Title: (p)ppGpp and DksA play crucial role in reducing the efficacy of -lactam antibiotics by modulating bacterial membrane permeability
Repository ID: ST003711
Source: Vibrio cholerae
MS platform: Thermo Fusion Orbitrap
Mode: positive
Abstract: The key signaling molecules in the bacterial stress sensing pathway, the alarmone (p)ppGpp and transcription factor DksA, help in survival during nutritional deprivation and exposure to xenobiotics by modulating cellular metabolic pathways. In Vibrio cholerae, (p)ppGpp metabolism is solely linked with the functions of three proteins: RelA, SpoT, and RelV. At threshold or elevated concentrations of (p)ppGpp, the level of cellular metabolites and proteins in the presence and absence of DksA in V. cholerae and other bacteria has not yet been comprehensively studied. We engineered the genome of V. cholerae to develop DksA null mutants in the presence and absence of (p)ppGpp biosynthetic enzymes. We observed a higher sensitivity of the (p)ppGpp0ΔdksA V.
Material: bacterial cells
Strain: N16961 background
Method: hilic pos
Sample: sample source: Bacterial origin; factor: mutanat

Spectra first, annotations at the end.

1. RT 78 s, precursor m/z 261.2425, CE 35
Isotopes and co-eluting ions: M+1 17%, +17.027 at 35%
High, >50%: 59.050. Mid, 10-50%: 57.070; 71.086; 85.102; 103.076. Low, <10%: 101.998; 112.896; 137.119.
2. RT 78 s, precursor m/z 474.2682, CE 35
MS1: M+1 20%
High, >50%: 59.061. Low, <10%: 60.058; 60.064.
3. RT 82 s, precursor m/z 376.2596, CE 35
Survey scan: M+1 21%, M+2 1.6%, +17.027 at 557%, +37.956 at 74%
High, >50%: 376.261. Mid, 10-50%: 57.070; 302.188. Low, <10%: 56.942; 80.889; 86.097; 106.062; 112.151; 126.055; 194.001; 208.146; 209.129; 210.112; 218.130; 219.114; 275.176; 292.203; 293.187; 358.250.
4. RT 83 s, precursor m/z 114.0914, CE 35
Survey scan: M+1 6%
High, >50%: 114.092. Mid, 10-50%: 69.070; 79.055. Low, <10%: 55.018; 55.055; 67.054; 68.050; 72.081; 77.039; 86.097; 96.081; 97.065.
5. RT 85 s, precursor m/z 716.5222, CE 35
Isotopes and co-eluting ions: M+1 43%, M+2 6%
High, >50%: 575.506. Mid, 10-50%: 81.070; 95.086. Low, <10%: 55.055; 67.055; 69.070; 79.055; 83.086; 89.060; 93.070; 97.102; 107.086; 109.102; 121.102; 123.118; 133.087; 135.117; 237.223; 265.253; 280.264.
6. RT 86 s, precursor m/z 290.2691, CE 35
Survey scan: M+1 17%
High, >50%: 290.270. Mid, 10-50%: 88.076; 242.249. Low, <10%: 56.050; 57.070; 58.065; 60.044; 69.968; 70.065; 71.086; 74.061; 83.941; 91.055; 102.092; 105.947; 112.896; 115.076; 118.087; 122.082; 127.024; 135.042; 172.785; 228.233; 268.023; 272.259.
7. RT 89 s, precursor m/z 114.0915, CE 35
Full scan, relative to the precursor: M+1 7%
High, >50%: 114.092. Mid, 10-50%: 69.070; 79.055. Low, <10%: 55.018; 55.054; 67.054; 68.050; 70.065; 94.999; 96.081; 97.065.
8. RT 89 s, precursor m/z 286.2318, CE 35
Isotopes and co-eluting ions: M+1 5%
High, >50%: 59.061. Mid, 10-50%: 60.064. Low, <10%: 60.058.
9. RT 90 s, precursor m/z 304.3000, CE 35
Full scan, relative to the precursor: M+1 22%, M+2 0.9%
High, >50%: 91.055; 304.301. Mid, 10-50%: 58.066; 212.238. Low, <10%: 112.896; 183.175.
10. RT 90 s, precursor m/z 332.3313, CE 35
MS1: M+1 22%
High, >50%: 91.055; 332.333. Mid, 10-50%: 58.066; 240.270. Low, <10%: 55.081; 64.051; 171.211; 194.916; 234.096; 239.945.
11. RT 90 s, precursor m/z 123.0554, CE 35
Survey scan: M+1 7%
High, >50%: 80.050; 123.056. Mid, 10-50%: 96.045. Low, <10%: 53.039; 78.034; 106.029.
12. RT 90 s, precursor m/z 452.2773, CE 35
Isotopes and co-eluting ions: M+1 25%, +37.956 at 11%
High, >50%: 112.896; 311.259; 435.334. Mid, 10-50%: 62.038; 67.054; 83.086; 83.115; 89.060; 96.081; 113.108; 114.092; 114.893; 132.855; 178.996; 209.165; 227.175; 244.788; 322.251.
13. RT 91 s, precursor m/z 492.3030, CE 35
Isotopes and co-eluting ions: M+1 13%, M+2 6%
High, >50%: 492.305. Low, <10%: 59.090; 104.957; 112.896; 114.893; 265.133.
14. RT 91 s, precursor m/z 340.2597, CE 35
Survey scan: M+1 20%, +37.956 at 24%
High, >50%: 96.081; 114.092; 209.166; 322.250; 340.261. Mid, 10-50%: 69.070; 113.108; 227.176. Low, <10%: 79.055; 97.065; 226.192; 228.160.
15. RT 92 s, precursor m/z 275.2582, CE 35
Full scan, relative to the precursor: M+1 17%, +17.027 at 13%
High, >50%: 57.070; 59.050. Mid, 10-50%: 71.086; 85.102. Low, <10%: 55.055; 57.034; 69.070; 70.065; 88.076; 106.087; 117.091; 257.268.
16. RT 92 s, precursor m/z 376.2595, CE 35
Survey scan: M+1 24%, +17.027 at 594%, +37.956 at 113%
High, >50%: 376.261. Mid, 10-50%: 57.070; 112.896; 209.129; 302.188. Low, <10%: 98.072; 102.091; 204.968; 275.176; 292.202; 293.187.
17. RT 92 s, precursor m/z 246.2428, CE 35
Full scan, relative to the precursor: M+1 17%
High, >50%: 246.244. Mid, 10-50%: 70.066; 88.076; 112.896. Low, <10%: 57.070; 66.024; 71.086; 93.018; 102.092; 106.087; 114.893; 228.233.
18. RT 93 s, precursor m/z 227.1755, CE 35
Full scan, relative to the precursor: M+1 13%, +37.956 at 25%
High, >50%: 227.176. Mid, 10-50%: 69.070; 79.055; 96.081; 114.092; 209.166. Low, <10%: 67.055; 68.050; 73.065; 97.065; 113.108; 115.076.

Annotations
1 (261.2425): Likely formula C15H32O3 ([M+H]+, ion C15H33O3+). Class: Organooxygen compounds.
Peak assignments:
  103.076 C5H11O2+
  85.102 C6H13+
  71.086 C5H11+
  59.050 C3H7O+
  57.070 C4H9+
Chance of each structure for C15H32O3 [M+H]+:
  45% 1-[2-(2-methoxyethoxy)ethoxy]decane, CCCCCCCCCCOCCOCCOC
  55% none of these
2 (474.2682): Unassigned.
3 (376.2596): The ion is C21H34N3O3+.
Peak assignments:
  376.261 C21H34N3O3+ (precursor)
  358.250 C21H32N3O2+
  302.188 C17H24N3O2+
  293.187 C16H25N2O3+
  292.203 C16H26N3O2+
  275.176 C16H23N2O2+
  219.114 C12H15N2O2+
  218.130 C12H16N3O+
  209.129 C11H17N2O2+
  208.146 C11H18N3O+
  126.055 C6H8NO2+
  86.097 C5H12N+
  57.070 C4H9+
4 (114.0914): The ion is C6H12NO+. Possibly formed in the source.
Peak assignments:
  114.092 C6H12NO+ (precursor)
  97.065 C6H9O+
  96.081 C6H10N+
  86.097 C5H12N+
  79.055 C6H7+
  72.081 C4H10N+
  69.070 C5H9+
  68.050 C4H6N+
  67.054 C5H7+
  55.055 C4H7+
  55.018 C3H3O+
5 (716.5222): Level 3: PE 34:2 | C39H74NO8P | [M+H]+.
Peak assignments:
  575.506 C37H67O4+
  135.117 C10H15+
  121.102 C9H13+
  109.102 C8H13+
  97.102 C7H13+
  95.086 C7H11+
  83.086 C6H11+
  81.070 C6H9+
  69.070 C5H9+
  67.055 C5H7+
6 (290.2691): The ion is C16H36NO3+.
Peak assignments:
  290.270 C16H36NO3+ (precursor)
  272.259 C16H34NO2+
  242.249 C15H32NO+
  228.233 C14H30NO+
  122.082 C4H12NO3+
  118.087 C5H12NO2+
  115.076 C6H11O2+
  102.092 C5H12NO+
  91.055 C7H7+
  88.076 C4H10NO+
  74.061 C3H8NO+
  71.086 C5H11+
  70.065 C4H8N+
  60.044 C2H6NO+
  58.065 C3H8N+
  57.070 C4H9+
  56.050 C3H6N+
7 (114.0915): The ion is C6H12NO+.
Peak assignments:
  114.092 C6H12NO+ (precursor)
  97.065 C6H9O+
  96.081 C6H10N+
  79.055 C6H7+
  70.065 C4H8N+
  69.070 C5H9+
  68.050 C4H6N+
  67.054 C5H7+
  55.054 C4H7+
  55.018 C3H3O+
8 (286.2318): Unknown.
9 (304.3000): The ion is C21H38N+.
Peak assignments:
  304.301 C21H38N+ (precursor)
  212.238 C14H30N+
  91.055 C7H7+
  58.066 C3H8N+
10 (332.3313): The ion is C23H42N+. Class: Benzene and substituted derivatives.
Peak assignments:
  332.333 C23H42N+ (precursor)
  240.270 C16H34N+
  91.055 C7H7+
  58.066 C3H8N+
11 (123.0554): C6H6N2O, seen as [M+H]+. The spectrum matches Nicotinamide, NC(=O)c1cccnc1 (MSI level 2).
Peak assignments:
  123.056 C6H7N2O+ (precursor)
  106.029 C6H4NO+
  96.045 C5H6NO+
  80.050 C5H6N+
  78.034 C5H4N+
  53.039 C4H5+
12 (452.2773): Fragments are those of a lysophosphatidylethanolamine. Mass fits LPE 16:1, C21H42NO7P, as [M+H]+.
Peak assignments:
  322.251 C16H37NO3P+
  311.259 C19H35O3+
  114.092 C6H12NO+
  96.081 C6H10N+
  89.060 C4H9O2+
  83.086 C6H11+
  67.054 C5H7+
13 (492.3030): No confident match or formula.
14 (340.2597): The ion is C18H34N3O3+. Class: Lactams.
Peak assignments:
  340.261 C18H34N3O3+ (precursor)
  322.250 C18H32N3O2+
  227.176 C12H23N2O2+
  226.192 C12H24N3O+
  209.166 C12H21N2O+
  114.092 C6H12NO+
  113.108 C6H13N2+
  96.081 C6H10N+
  79.055 C6H7+
  69.070 C5H9+
15 (275.2582): Likely formula C16H34O3 ([M+H]+, ion C16H35O3+).
Peak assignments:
  117.091 C6H13O2+
  85.102 C6H13+
  71.086 C5H11+
  59.050 C3H7O+
  57.070 C4H9+
Chance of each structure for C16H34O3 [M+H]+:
  11% 1-(1-decoxypropan-2-yloxy)propan-2-ol, CCCCCCCCCCOCC(C)OCC(C)O
  8% CC(C)CCCC(C)CCOCC(C)OCC(C)O (in silico)
  81% none of these
16 (376.2595): The ion is C21H34N3O3+.
Peak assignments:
  376.261 C21H34N3O3+ (precursor)
  302.188 C17H24N3O2+
  293.187 C16H25N2O3+
  292.202 C16H26N3O2+
  275.176 C16H23N2O2+
  209.129 C11H17N2O2+
  102.091 C5H12NO+
  98.072 C4H8N3+
  57.070 C4H9+
17 (246.2428): The ion is C14H32NO2+.
Peak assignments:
  246.244 C14H32NO2+ (precursor)
  228.233 C14H30NO+
  71.086 C5H11+
  57.070 C4H9+
18 (227.1755): The ion is C12H23N2O2+.
Peak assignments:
  227.176 C12H23N2O2+ (precursor)
  209.166 C12H21N2O+
  114.092 C6H12NO+
  113.108 C6H13N2+
  97.065 C6H9O+
  96.081 C6H10N+
  79.055 C6H7+
  73.065 C4H9O+
  69.070 C5H9+
